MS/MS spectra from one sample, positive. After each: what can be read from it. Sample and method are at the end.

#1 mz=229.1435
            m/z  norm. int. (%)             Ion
         91.054               9         C7H7+
         93.070              21         C7H9+
         95.049              13        C6H7O+
         99.044              27       C5H7O2+
        107.086               9        C8H11+
        133.101              54 C10H13+ loss of C2H8O4
        137.096               9 C9H13O+ loss of C3H8O3
        151.112              94 C10H15O+ loss of C2H6O3
        179.107             100 C11H15O2+ loss of CH6O2
        183.117              11
        187.112              10
        193.123               7 C12H17O2+ loss of 2 H2O
        197.117              13 C11H17O3+ loss of CH4O
        201.128              13
        202.078              41
        203.082               9
        211.133              19 C12H19O3+ loss of H2O
        229.142              27 C12H21O4+ precursor
Assignment: Ion C12H21O4+, likely [M+H]+ of C12H20O4; structure open. (p = 0.95). Eluted at 6.1 min.

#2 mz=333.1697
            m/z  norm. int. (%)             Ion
        107.085               7        C8H11+
        171.117               8       C13H15+
        199.112               8      C14H15O+
        202.078              51
        203.082               9
        227.107               8     C15H15O2+
        241.122              10 C16H17O2+ loss of C3H8O3
        255.138              10 C17H19O2+ loss of C2H6O3
        269.117               9 C17H17O3+ loss of C2H8O2
        269.153              11 C18H21O2+ loss of CH2O2 + H2O
        273.111               9
        273.148               9 C17H21O3+ loss of C2H4O2
        287.128              14 C17H19O4+ loss of C2H6O
        287.164              21 C18H23O3+ loss of CH2O2
        297.149               8 C19H21O3+ loss of 2 H2O
        315.122              13
        315.159              31 C19H23O4+ loss of H2O
        333.169             100 C19H25O5+ precursor
Assignment: The ion is C19H25O5+. (p = 0.99). Eluted at 6.1 min.

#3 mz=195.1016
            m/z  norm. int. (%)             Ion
         93.070              22         C7H9+
         97.065              16 C6H9O+ loss of C5H6O2
        107.086              26 C8H11+ loss of C3H4O3
        119.085              22 C9H11+ loss of C2H4O3
        121.065              28 C8H9O+ loss of C3H6O2
        121.101              38
        131.086              17 C10H11+ loss of CH2O2 + H2O
        135.080              26 C9H11O+ loss of C2H4O2
        135.117              53
        139.112              31 C9H15O+ loss of C2O2
        149.096              35 C10H13O+ loss of CH2O2
        149.133              17
        153.091              23 C9H13O2+ loss of C2H2O
        159.117              21
        167.107              64 C10H15O2+ loss of CO
        177.091              23 C11H13O2+ loss of H2O
        177.127              46
        195.101             100 C11H15O3+ precursor
Assignment: The ion is C11H15O3+. (p = 1.00). Eluted at 6.1 min.

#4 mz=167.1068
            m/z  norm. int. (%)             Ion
         55.018              21        C3H3O+
         69.070               9 C5H9+ loss of C5H6O2
         79.054              11 C6H7+ loss of C4H8O2
         83.049              10 C5H7O+ loss of C5H8O
         84.960              29
         93.070              18 C7H9+ loss of C3H6O2
         95.085               8 C7H11+ loss of C3H4O2
         97.065              14 C6H9O+ loss of C4H6O
         99.044              10 C5H7O2+ loss of C5H8
        107.049               9 C7H7O+ loss of C3H8O
        107.085              39 C8H11+ loss of C2H4O2
        121.065               8 C8H9O+ loss of C2H6O
        121.101              39
        139.075               8 C8H11O2+ loss of C2H4
        139.112              51 C9H15O+ loss of CO
        143.997               8
        149.096              30 C10H13O+ loss of H2O
        167.107             100 C10H15O2+ precursor
Assignment: The ion is C10H15O2+. (p = 1.00) May be an in-source fragment of scan 3. Eluted at 6.1 min.

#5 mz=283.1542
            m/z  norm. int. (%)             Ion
        107.085              27        C8H11+
        111.080              18       C7H11O+
        113.060              43       C6H9O2+
        123.080              22
        125.096              25       C8H13O+
        165.091              17     C10H13O2+
        179.107              16     C11H15O2+
        181.086              80     C10H13O3+
        181.122              59     C11H17O2+
        202.078              52
        205.122              33 C13H17O2+ loss of C2H6O3
        207.102              31 C12H15O3+ loss of C3H8O2
        219.138              17 C14H19O2+ loss of CH2O2 + H2O
        223.133             100 C13H19O3+ loss of C2H4O2
        225.112              55 C12H17O4+ loss of C3H6O
        247.133              26 C15H19O3+ loss of 2 H2O
        265.143              92 C15H21O4+ loss of H2O
        283.154              59 C15H23O5+ precursor
Assignment: The ion is C15H23O5+. (p = 1.00). Eluted at 6.1 min.

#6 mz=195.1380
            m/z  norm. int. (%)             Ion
         81.070               7         C6H9+
         85.065               9        C5H9O+
         93.070              10         C7H9+
         95.085               5        C7H11+
         97.065               6 C6H9O+ loss of C6H10O
        107.086              10 C8H11+ loss of C4H8O2
        119.086              25 C9H11+ loss of C3H8O2
        121.065              14 C8H9O+ loss of C4H10O
        121.101              11
        133.101              13 C10H13+ loss of C2H6O2
        135.080              10 C9H11O+ loss of C3H8O
        135.117              47 C10H15+ loss of C2H4O2
        137.096              12 C9H13O+ loss of C3H6O
        149.096               5 C10H13O+ loss of C2H6O
        149.133              13 C11H17+ loss of CH2O2
        159.117              18 C12H15+ loss of 2 H2O
        177.127              47 C12H17O+ loss of H2O
        195.138             100 C12H19O2+ precursor
Assignment: The ion is C12H19O2+. (p = 1.00). Eluted at 6.1 min.

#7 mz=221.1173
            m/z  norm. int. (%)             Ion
         83.049              16        C5H7O+
         85.028              35       C4H5O2+
        119.086               4
        125.096               4 C8H13O+ loss of C5H4O2
        133.101               7 C10H13+ loss of C3H4O3
        137.096              22 C9H13O+ loss of C4H4O2
        147.117               4 C11H15+ loss of C2H2O3
        161.096              94 C11H13O+ loss of C2H4O2
        161.133               4
        163.075              15 C10H11O2+ loss of C3H6O
        165.055              43 C9H9O3+ loss of C4H8
        175.112              11 C12H15O+ loss of CH2O2
        179.107              19 C11H15O2+ loss of C2H2O
        193.122               4 C12H17O2+ loss of CO
        202.078              14
        203.107              86 C13H15O2+ loss of H2O
        203.143               4
        221.117             100 C13H17O3+ precursor
Assignment: The ion is C13H17O3+. (p = 1.00). Eluted at 6.1 min.

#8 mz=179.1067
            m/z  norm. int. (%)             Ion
         91.054               5 C7H7+ loss of C4H8O2
         93.070               5 C7H9+ loss of C4H6O2
         95.049               5 C6H7O+ loss of C5H8O
        105.070              10 C8H9+ loss of C3H6O2
        107.086               5 C8H11+ loss of C3H4O2
        109.065               6 C7H9O+ loss of C4H6O
        109.101               4 C8H13+ loss of C3H2O2
        119.086              18 C9H11+ loss of C2H4O2
        121.101               4
        123.081               5
        123.117               6 C9H15+ loss of C2O2
        133.101              29 C10H13+ loss of CH2O2
        137.060               6 C8H9O2+ loss of C3H6
        137.096              18 C9H13O+ loss of C2H2O
        151.076               4 C9H11O2+ loss of C2H4
        151.112              19 C10H15O+ loss of CO
        161.096              27 C11H13O+ loss of H2O
        179.107             100 C11H15O2+ precursor
Assignment: The ion is C11H15O2+. (p = 1.00). Eluted at 6.1 min.

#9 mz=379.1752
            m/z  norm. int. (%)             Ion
         93.070               8         C7H9+
         95.086               9        C7H11+
        121.065              14        C8H9O+
        135.080               7       C9H11O+
        202.078              74
        203.084              12
        241.122               7     C16H17O2+
        287.128               7 C17H19O4+ loss of C3H8O3
        287.164               7 C18H23O3+ loss of C2H4O4
        297.149               7 C19H21O3+ loss of CH6O4
        301.142              11
        315.160              12 C19H23O4+ loss of CH2O2 + H2O
        319.152              12
        333.169              15 C19H25O5+ loss of CH2O2
        343.153              12
        361.129               8
        361.165              29 C20H25O6+ loss of H2O
        379.174             100 C20H27O7+ precursor
Assignment: Ion C20H27O7+, likely [M+H]+ of C20H26O7; structure open. (p = 0.88). Eluted at 6.1 min.

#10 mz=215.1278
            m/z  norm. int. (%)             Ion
         95.085              17        C7H11+
        109.101              49        C8H13+
        113.060              29       C6H9O2+
        119.085              13 C9H11+ loss of C2H8O4
        123.080               9
        137.096             100 C9H13O+ loss of C2H6O3
        155.107              23 C9H15O2+ loss of C2H4O2
        165.091              67 C10H13O2+ loss of CH6O2
        169.101              10
        169.122              69 C10H17O2+ loss of CH2O2
        173.096              12
        179.107              14 C11H15O2+ loss of 2 H2O
        187.112              15
        197.117              55 C11H17O3+ loss of H2O
        201.112              21 C10H17O4+ loss of CH2
        202.078              63
        203.084              11
        215.127              32 C11H19O4+ precursor
Assignment: Ion C11H19O4+, likely [M+H]+ of C11H18O4; structure open. (p = 0.95). Eluted at 6.1 min.

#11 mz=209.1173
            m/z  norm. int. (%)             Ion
         67.054               3
         69.070               4         C5H9+
         71.049               4
        107.086               5        C8H11+
        109.101             100        C8H13+
        111.044               3
        121.101               7
        125.060               3
        127.112              12 C8H15O+ loss of C4H2O2
        133.101               4
        135.081               4
        149.096               4
        149.132              16
        151.112               6 C10H15O+ loss of C2H2O2
        173.133               6
        191.143              16
        202.078              10
        209.117               6 C12H17O3+ precursor
Assignment: The ion is C12H17O3+. (p = 1.00). Eluted at 6.2 min.

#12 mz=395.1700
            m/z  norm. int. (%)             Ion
         95.086               7        C7H11+
        107.086               9        C8H11+
        119.086               7        C9H11+
        135.080               7       C9H11O+
        202.078             100
        203.085              20
        205.122               7     C13H17O2+
        257.118               8     C16H17O3+
        285.148               7     C18H21O3+
        303.159               7 C18H23O4+ loss of C2H4O4
        317.138              10 C18H21O5+ loss of C2H6O3
        331.154              13 C19H23O5+ loss of CH2O2 + H2O
        331.191               8
        359.150              14 C20H23O6+ loss of 2 H2O
        359.185               9
        377.160              21 C20H25O7+ loss of H2O
        377.197              12
        395.169              67 C20H27O8+ precursor
Assignment: Ion C20H27O8+, likely [M+H]+ of C20H26O8; structure open. (p = 0.89). Eluted at 6.2 min.

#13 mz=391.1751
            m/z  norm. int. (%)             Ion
        202.078              60
        203.082              11
        267.138               6     C18H19O2+
        285.149               7     C18H21O3+
        299.165               7 C19H23O3+ loss of C2H4O4
        313.144               8 C19H21O4+ loss of C2H6O3
        327.123               6 C19H19O5+ loss of C2H8O2
        327.158              11 C20H23O4+ loss of CH2O2 + H2O
        327.196               6
        331.154               9 C19H23O5+ loss of C2H4O2
        345.133               7 C19H21O6+ loss of C2H6O
        345.169              15
        355.154               9 C21H23O5+ loss of 2 H2O
        359.150               6
        373.129               8
        373.165              20 C21H25O6+ loss of H2O
        373.201               6
        391.174             100 C21H27O7+ precursor
Assignment: Ion C21H27O7+, likely [M+H]+ of C21H26O7; structure open. (p = 0.88). Eluted at 6.2 min.
Possible structures for C21H26O7 [M+H]+ (probability): Salvinorin B, COC(=O)C1CC(O)C(=O)C2C1(C)CCC1C(=O)OC(c3ccoc3)CC12C: 12%; COC1=CC(O)C2CC3OC(=O)CC4C(C)=C(OC)C(=O)C(C2(C)C1=O)C34C: 3%; not listed: 85%

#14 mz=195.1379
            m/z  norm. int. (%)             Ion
         85.065               9        C5H9O+
         93.070               5         C7H9+
        107.086               9 C8H11+ loss of C4H8O2
        109.101               6 C8H13+ loss of C4H6O2
        111.080              12 C7H11O+ loss of C5H8O
        119.086              10 C9H11+ loss of C3H8O2
        121.101              53
        135.081               6 C9H11O+ loss of C3H8O
        135.117              15 C10H15+ loss of C2H4O2
        137.096             100 C9H13O+ loss of C3H6O
        138.066               5
        149.096               5 C10H13O+ loss of C2H6O
        149.133              18 C11H17+ loss of CH2O2
        153.127               4 C10H17O+ loss of C2H2O
        159.117               6 C12H15+ loss of 2 H2O
        177.091               4
        177.127              34 C12H17O+ loss of H2O
        195.138              89 C12H19O2+ precursor
Assignment: The ion is C12H19O2+. (p = 1.00). Eluted at 6.2 min.

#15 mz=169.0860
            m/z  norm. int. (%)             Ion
         43.018               7        C2H3O+
         67.054               5         C5H7+
         81.070              33 C6H9+ loss of C3H4O3
         95.049               5 C6H7O+ loss of C3H6O2
         95.085               9 C7H11+ loss of C2H2O3
         99.080               4 C6H11O+ loss of C3H2O2
        109.065             100 C7H9O+ loss of C2H4O2
        109.101              21
        111.044              12 C6H7O2+ loss of C3H6O
        123.080              43
        123.117              26
        127.075              11 C7H11O2+ loss of C2H2O
        137.060               7 C8H9O2+ loss of CH4O
        141.070               5
        141.091              10 C8H13O2+ loss of CO
        151.075              11 C9H11O2+ loss of H2O
        151.112               8
        169.086              58 C9H13O3+ precursor
Assignment: The ion is C9H13O3+. (p = 0.99). Eluted at 6.2 min.

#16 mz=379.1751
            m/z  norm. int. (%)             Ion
        202.078              52
        203.084               9
        231.137               6     C15H19O2+
        255.138               7     C17H19O2+
        273.148               6     C17H21O3+
        287.164               5 C18H23O3+ loss of C2H4O4
        297.149               6 C19H21O3+ loss of CH6O4
        301.144              10 C18H21O4+ loss of C2H6O3
        315.123               5 C18H19O5+ loss of C2H8O2
        315.159              12 C19H23O4+ loss of CH2O2 + H2O
        319.153              10 C18H23O5+ loss of C2H4O2
        333.133               6 C18H21O6+ loss of C2H6O
        333.169              11 C19H25O5+ loss of CH2O2
        343.154              11 C20H23O5+ loss of 2 H2O
        347.149               5 C19H23O6+ loss of CH4O
        361.164              24 C20H25O6+ loss of H2O
        361.201               6
        379.174             100 C20H27O7+ precursor
Assignment: Ion C20H27O7+, likely [M+H]+ of C20H26O7; structure open. (p = 0.83). Eluted at 6.2 min.

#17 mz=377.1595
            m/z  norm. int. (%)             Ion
        202.078              60
        203.083               9
        243.102               8     C15H15O3+
        257.117              11     C16H17O3+
        271.133               9     C17H19O3+
        285.149               7 C18H21O3+ loss of C2H4O4
        299.128               8 C18H19O4+ loss of C2H6O3
        303.122              11 C17H19O5+ loss of C3H6O2
        313.143              14 C19H21O4+ loss of CH2O2 + H2O
        313.180               8
        317.139               7 C18H21O5+ loss of C2H4O2
        317.175               7
        331.154              17 C19H23O5+ loss of CH2O2
        331.191               7
        341.139               7 C20H21O5+ loss of 2 H2O
        359.149              40 C20H23O6+ loss of H2O
        359.185              13
        377.159             100 C20H25O7+ precursor
Assignment: The ion is C20H25O7+. (p = 1.00). Eluted at 6.2 min.

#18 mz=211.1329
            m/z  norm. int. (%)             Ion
         95.049              11        C6H7O+
         95.085              10        C7H11+
        107.085              10        C8H11+
        109.065              10        C7H9O+
        123.080              16
        133.101              18 C10H13+ loss of C2H6O3
        135.080              28 C9H11O+ loss of C3H8O2
        137.096              12 C9H13O+ loss of C3H6O2
        147.117              12 C11H15+ loss of CH2O2 + H2O
        151.075              14 C9H11O2+ loss of C3H8O
        151.112              48 C10H15O+ loss of C2H4O2
        165.127              20 C11H17O+ loss of CH2O2
        169.122              39 C10H17O2+ loss of C2H2O
        179.107              51 C11H15O2+ loss of CH4O
        183.117              11
        193.122              38 C12H17O2+ loss of H2O
        202.078              48
        211.133             100 C12H19O3+ precursor
Assignment: The ion is C12H19O3+. (p = 1.00). Eluted at 6.3 min.

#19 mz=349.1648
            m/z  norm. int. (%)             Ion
         81.070               9         C6H9+
        107.086               7        C8H11+
        119.086               7        C9H11+
        202.078              65
        203.083              10
        229.122               6     C15H17O2+
        243.137              10     C16H19O2+
        257.117               7 C16H17O3+ loss of C3H8O3
        257.154              10 C17H21O2+ loss of C2H4O4
        267.138               7 C18H19O2+ loss of CH6O4
        271.133               9 C17H19O3+ loss of C2H6O3
        285.148              17 C18H21O3+ loss of CH2O2 + H2O
        289.143              11 C17H21O4+ loss of C2H4O2
        303.159              24 C18H23O4+ loss of CH2O2
        313.143              12 C19H21O4+ loss of 2 H2O
        331.154              25 C19H23O5+ loss of H2O
        331.191               9
        349.164             100 C19H25O6+ precursor
Assignment: The ion is C19H25O6+. (p = 1.00). Eluted at 6.3 min.

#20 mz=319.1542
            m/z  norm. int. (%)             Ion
        202.078              44
        203.083               9
        207.076               9
        208.061               7
        213.127               9      C15H17O+
        227.107               7 C15H15O2+ loss of C3H8O3
        231.138               7 C15H19O2+ loss of C3H4O3
        241.122               8 C16H17O2+ loss of C2H6O3
        245.116               7 C15H17O3+ loss of C3H6O2
        245.154               8 C16H21O2+ loss of C2H2O3
        255.138              12 C17H19O2+ loss of CH2O2 + H2O
        259.132              12 C16H19O3+ loss of C2H4O2
        273.112               9 C16H17O4+ loss of C2H6O
        273.148              21 C17H21O3+ loss of CH2O2
        273.185               7
        301.143              24 C18H21O4+ loss of H2O
        301.179              10
        319.153             100 C18H23O5+ precursor
Assignment: The ion is C18H23O5+. (p = 1.00). Eluted at 6.3 min.

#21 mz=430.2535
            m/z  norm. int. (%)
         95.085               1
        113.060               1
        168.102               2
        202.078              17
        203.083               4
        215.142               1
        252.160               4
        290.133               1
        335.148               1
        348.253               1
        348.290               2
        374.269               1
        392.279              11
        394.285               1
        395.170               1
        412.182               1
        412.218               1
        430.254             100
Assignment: Not annotated. Eluted at 6.3 min.

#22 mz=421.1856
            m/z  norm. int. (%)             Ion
        123.080               6
        149.096               6      C10H13O+
        202.078              87
        203.085              15
        243.138               6     C16H19O2+
        297.149               7     C19H21O3+
        315.159               9     C19H23O4+
        325.144               7 C20H21O4+ loss of C2H8O4
        343.154              11 C20H23O5+ loss of C2H6O3
        357.133               6 C20H21O6+ loss of C2H8O2
        357.170              12 C21H25O5+ loss of CH2O2 + H2O
        361.164               9 C20H25O6+ loss of C2H4O2
        375.180              13 C21H27O6+ loss of CH2O2
        385.165              13 C22H25O6+ loss of 2 H2O
        403.141               8
        403.175              21 C22H27O7+ loss of H2O
        403.212              10
        421.185             100 C22H29O8+ precursor
Assignment: Ion C22H29O8+, likely [M+H]+ of C22H28O8; structure open. (p = 0.92). Eluted at 6.3 min.

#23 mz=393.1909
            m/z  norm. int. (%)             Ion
        157.101               7       C12H13+
        202.078              71
        203.082              15
        259.133               8     C16H19O3+
        269.154               7     C18H21O2+
        287.128               7     C17H19O4+
        301.143              10 C18H21O4+ loss of C3H8O3
        315.159              11 C19H23O4+ loss of C2H6O3
        329.139               9 C19H21O5+ loss of C2H8O2
        329.176              11
        333.134               8
        333.170               7 C19H25O5+ loss of C2H4O2
        347.148               9 C19H23O6+ loss of C2H6O
        347.185               9 C20H27O5+ loss of CH2O2
        357.169              14 C21H25O5+ loss of 2 H2O
        375.145              13
        375.181              23 C21H27O6+ loss of H2O
        393.190             100 C21H29O7+ precursor
Assignment: The ion is C21H29O7+. Likely class: Prenol lipids. (p = 0.98). Eluted at 6.3 min.

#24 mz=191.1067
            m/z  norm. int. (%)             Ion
         59.049              21        C3H7O+
        105.070               7 C8H9+ loss of C4H6O2
        107.086              13 C8H11+ loss of C4H4O2
        119.085               7 C9H11+ loss of C3H4O2
        121.101               8
        131.086              18 C10H11+ loss of C2H4O2
        133.101               6 C10H13+ loss of C2H2O2
        135.081              11 C9H11O+ loss of C3H4O
        135.117               6 C10H15+ loss of C2O2
        145.101              27 C11H13+ loss of CH2O2
        147.117               7 C11H15+ loss of CO2
        149.096              15 C10H13O+ loss of C2H2O
        163.075               9 C10H11O2+ loss of C2H4
        163.112              18 C11H15O+ loss of CO
        163.149               6
        173.096              13 C12H13O+ loss of H2O
        173.132              10
        191.107             100 C12H15O2+ precursor
Assignment: The ion is C12H15O2+. (p = 1.00). Eluted at 6.3 min.

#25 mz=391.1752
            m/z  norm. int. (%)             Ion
        107.086               6        C8H11+
        202.078              61
        203.084              10
        225.128               6      C16H17O+
        229.122               7     C15H17O2+
        281.154               5     C19H21O2+
        285.148               7     C18H21O3+
        299.164               6 C19H23O3+ loss of C2H4O4
        313.143               8 C19H21O4+ loss of C2H6O3
        327.159              11 C20H23O4+ loss of CH2O2 + H2O
        327.196               5
        331.154               7 C19H23O5+ loss of C2H4O2
        345.169              14
        355.154               7 C21H23O5+ loss of 2 H2O
        373.129               7
        373.165              23 C21H25O6+ loss of H2O
        373.201               8
        391.174             100 C21H27O7+ precursor
Assignment: Ion C21H27O7+, likely [M+H]+ of C21H26O7; structure open. (p = 0.78). Eluted at 6.3 min.

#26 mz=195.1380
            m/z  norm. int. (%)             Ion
         69.070               2
         85.065               8        C5H9O+
         93.070               6         C7H9+
         95.086               3
        107.085               8 C8H11+ loss of C4H8O2
        109.101               6 C8H13+ loss of C4H6O2
        111.080              11 C7H11O+ loss of C5H8O
        119.086              11 C9H11+ loss of C3H8O2
        121.101              53
        135.080               4 C9H11O+ loss of C3H8O
        135.117              16 C10H15+ loss of C2H4O2
        137.096             100 C9H13O+ loss of C3H6O
        138.066               3
        149.132              18 C11H17+ loss of CH2O2
        153.127               4 C10H17O+ loss of C2H2O
        159.117               5 C12H15+ loss of 2 H2O
        177.127              35 C12H17O+ loss of H2O
        195.138              99 C12H19O2+ precursor
Assignment: The ion is C12H19O2+. (p = 1.00). Eluted at 6.3 min.

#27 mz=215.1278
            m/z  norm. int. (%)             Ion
         67.054               2
         91.054               5         C7H7+
         93.070               5         C7H9+
         95.086              10        C7H11+
        101.023               7       C4H5O3+
        109.101               8        C8H13+
        119.086              82 C9H11+ loss of C2H8O4
        123.080               3
        137.096             100 C9H13O+ loss of C2H6O3
        147.081              19 C10H11O+ loss of CH8O3
        155.107               6 C9H15O2+ loss of C2H4O2
        165.091              74 C10H13O2+ loss of CH6O2
        169.122               1
        183.102              10 C10H15O3+ loss of CH4O
        197.117              21 C11H17O3+ loss of H2O
        201.112              72 C10H17O4+ loss of CH2
        202.078               4
        215.128              12 C11H19O4+ precursor
Assignment: Ion C11H19O4+, likely [M+H]+ of C11H18O4; structure open. (p = 0.99). Eluted at 6.3 min.
Possible structures for C11H18O4 [M+H]+ (probability): 3-cyclohexyl-4-methoxy-4-oxobutanoic acid, COC(=O)C(CC(=O)O)C1CCCCC1: 8%; 2-(cyclohexylmethyl)-3-methoxy-3-oxopropanoic acid, COC(=O)C(CC1CCCCC1)C(=O)O: 4%; not listed: 88%

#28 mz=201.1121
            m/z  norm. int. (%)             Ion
         91.054               5         C7H7+
         93.070               6         C7H9+
         95.085              15        C7H11+
        101.023              12       C4H5O3+
        109.101              12 C8H13+ loss of C2H4O4
        119.086              62 C9H11+ loss of CH6O4
        123.080               4
        137.096              90 C9H13O+ loss of CH2O2 + H2O
        145.101               5
        147.080               8 C10H11O+ loss of 3 H2O
        155.107               7 C9H15O2+ loss of CH2O2
        159.080               3
        159.117               4
        165.091              13 C10H13O2+ loss of 2 H2O
        173.096               8
        173.133               5
        183.101               8 C10H15O3+ loss of H2O
        201.112             100 C10H17O4+ precursor
Assignment: The ion is C10H17O4+. (p = 1.00). Eluted at 6.3 min.

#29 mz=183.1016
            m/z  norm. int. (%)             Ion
         55.018               5        C3H3O+
         67.054              12         C5H7+
         81.070               5         C6H9+
         91.054              26 C7H7+ loss of C3H8O3
         93.070              22 C7H9+ loss of C3H6O3
         95.085              40 C7H11+ loss of C3H4O3
        101.023               8 C4H5O3+ loss of C6H10
        109.101              29 C8H13+ loss of C2H2O3
        113.964              10
        119.085             100 C9H11+ loss of CH2O2 + H2O
        123.080              22
        137.096              94 C9H13O+ loss of CH2O2
        141.959               5
        147.080              14 C10H11O+ loss of 2 H2O
        155.107               4 C9H15O2+ loss of CO
        159.969               5
        165.091              25 C10H13O2+ loss of H2O
        183.101              31 C10H15O3+ precursor
Assignment: The ion is C10H15O3+. (p = 1.00). Eluted at 6.4 min.

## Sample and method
Listed for the study as a whole: Synechococcus, environmental samples
Acquired on: Orbitrap Exploris 480
Method: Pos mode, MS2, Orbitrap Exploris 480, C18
Material: DOM extract with high algal extract (45 ug)
Project: DOM Interlab Ring Trial LCMS - Lab 26
Repository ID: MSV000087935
